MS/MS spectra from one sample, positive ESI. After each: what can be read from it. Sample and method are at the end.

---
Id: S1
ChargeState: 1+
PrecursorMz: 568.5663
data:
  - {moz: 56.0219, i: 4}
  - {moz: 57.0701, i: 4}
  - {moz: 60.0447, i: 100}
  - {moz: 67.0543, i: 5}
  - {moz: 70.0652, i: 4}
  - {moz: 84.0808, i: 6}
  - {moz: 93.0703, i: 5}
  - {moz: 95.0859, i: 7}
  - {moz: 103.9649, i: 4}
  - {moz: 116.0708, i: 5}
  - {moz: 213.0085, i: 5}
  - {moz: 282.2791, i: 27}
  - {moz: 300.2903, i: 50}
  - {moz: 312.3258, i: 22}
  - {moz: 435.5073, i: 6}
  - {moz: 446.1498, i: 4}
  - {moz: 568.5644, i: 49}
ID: Tentative composition C36H74NO3+. Estimated probability 0.67. It comes off at 5.0 min.
Assigned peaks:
- m/z 57.0701 C4H9+
- m/z 60.0447 C2H6NO+
- m/z 67.0543 C5H7+
- m/z 70.0652 C4H8N+
- m/z 84.0808 C5H10N+
- m/z 93.0703 C7H9+
- m/z 95.0859 C7H11+
- m/z 116.0708 C5H10NO2+
- m/z 282.2791 C18H36NO+
- m/z 300.2903 C18H38NO2+
- m/z 312.3258 C20H42NO+
- m/z 568.5644 C36H74NO3+ (precursor)

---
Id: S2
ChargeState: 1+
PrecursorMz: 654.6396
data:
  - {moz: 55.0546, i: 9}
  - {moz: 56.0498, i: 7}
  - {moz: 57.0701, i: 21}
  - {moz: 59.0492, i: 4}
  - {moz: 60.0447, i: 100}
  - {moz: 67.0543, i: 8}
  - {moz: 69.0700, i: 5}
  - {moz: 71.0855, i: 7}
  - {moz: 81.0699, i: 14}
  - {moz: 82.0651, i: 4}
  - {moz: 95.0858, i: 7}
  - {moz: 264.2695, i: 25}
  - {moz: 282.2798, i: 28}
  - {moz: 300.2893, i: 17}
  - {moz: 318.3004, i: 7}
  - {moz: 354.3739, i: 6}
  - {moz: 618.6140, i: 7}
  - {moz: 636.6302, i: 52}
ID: C41H84NO4+; most likely C41H83NO4 as [M+H]+. No structure assigned. Class: Sphingolipids. Estimated probability 0.95. It comes off at 5.3 min.
Assigned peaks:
- m/z 55.0546 C4H7+
- m/z 56.0498 C3H6N+
- m/z 57.0701 C4H9+
- m/z 59.0492 C3H7O+
- m/z 60.0447 C2H6NO+
- m/z 67.0543 C5H7+
- m/z 69.0700 C5H9+
- m/z 71.0855 C5H11+
- m/z 81.0699 C6H9+
- m/z 82.0651 C5H8N+
- m/z 95.0858 C7H11+
- m/z 264.2695 C18H34N+
- m/z 282.2798 C18H36NO+
- m/z 300.2893 C18H38NO2+
- m/z 318.3004 C18H40NO3+
- m/z 354.3739 C23H48NO+
- m/z 636.6302 C41H82NO3+ (H2O lost)

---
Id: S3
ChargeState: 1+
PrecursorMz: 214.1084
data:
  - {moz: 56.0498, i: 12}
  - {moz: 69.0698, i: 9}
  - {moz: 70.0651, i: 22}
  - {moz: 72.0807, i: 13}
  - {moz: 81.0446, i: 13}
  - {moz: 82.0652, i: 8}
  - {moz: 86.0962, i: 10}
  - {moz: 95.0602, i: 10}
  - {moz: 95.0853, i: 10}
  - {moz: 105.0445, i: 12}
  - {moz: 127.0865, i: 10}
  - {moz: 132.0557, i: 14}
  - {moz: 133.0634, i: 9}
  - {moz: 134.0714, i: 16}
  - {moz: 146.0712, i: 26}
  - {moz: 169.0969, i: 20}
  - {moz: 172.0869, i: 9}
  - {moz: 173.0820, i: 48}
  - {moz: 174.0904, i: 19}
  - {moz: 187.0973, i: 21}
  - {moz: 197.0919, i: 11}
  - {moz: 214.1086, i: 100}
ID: Tentative composition C11H12N5+. Estimated probability 0.71. It comes off at 5.3 min.
Assigned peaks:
- m/z 56.0498 C3H6N+
- m/z 69.0698 C5H9+
- m/z 70.0651 C4H8N+
- m/z 81.0446 C4H5N2+
- m/z 82.0652 C5H8N+
- m/z 95.0602 C5H7N2+
- m/z 105.0445 C6H5N2+
- m/z 132.0557 C7H6N3+ (C4H6N2 lost)
- m/z 133.0634 C7H7N3+•
- m/z 134.0714 C7H8N3+ (C4H4N2 lost)
- m/z 146.0712 C8H8N3+ (C3H4N2 lost)
- m/z 172.0869 C10H10N3+ (CH2N2 lost)
- m/z 173.0820 C9H9N4+ (C2H3N lost)
- m/z 174.0904 C9H10N4+•
- m/z 187.0973 C10H11N4+ (HCN lost)
- m/z 214.1086 C11H12N5+ (precursor)

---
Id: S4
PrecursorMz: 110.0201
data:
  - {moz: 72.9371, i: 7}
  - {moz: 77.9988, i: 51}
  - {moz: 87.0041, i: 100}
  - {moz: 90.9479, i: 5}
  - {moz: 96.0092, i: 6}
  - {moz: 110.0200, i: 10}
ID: Unknown. It comes off at 5.8 min.

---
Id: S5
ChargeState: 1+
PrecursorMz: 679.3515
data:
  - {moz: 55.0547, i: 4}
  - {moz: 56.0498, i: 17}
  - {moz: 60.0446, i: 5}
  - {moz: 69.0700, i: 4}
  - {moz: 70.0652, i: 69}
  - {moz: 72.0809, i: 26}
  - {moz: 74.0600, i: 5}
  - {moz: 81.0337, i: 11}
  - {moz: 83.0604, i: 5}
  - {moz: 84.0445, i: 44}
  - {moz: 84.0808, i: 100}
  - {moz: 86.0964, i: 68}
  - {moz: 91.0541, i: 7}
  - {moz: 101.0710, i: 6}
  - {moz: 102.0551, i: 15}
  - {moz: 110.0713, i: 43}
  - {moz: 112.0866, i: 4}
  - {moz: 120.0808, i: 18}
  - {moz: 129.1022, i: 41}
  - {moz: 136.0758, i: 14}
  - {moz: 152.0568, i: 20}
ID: Level 4: C38H43FN8O3 | [M+H]+. It comes off at 6.1 min.
Assigned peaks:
- m/z 55.0547 C4H7+
- m/z 56.0498 C3H6N+
- m/z 60.0446 C2H6NO+
- m/z 69.0700 C5H9+
- m/z 70.0652 C4H8N+
- m/z 72.0809 C4H10N+
- m/z 74.0600 C3H8NO+
- m/z 83.0604 C4H7N2+
- m/z 84.0445 C4H6NO+
- m/z 84.0808 C5H10N+
- m/z 86.0964 C5H12N+
- m/z 91.0541 C7H7+
- m/z 101.0710 C4H9N2O+
- m/z 102.0551 C4H8NO2+
- m/z 110.0713 C5H8N3+
- m/z 112.0866 C5H10N3+
- m/z 120.0808 C8H10N+
- m/z 129.1022 C6H13N2O+
- m/z 136.0758 C8H10NO+
- m/z 152.0568 C5H6N5O+

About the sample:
Organism: Mus musculus
Instrument: Q Exactive
Setting: jejunum
Method: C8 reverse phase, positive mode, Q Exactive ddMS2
Time: 12 days post infection
Material: small intestine tissue
Health: Chagas disease
Treatment: Trypanosoma cruzi infection
Distance from anus: 35 cm
Dataset: Mice GIMap Small-Intestine Positive
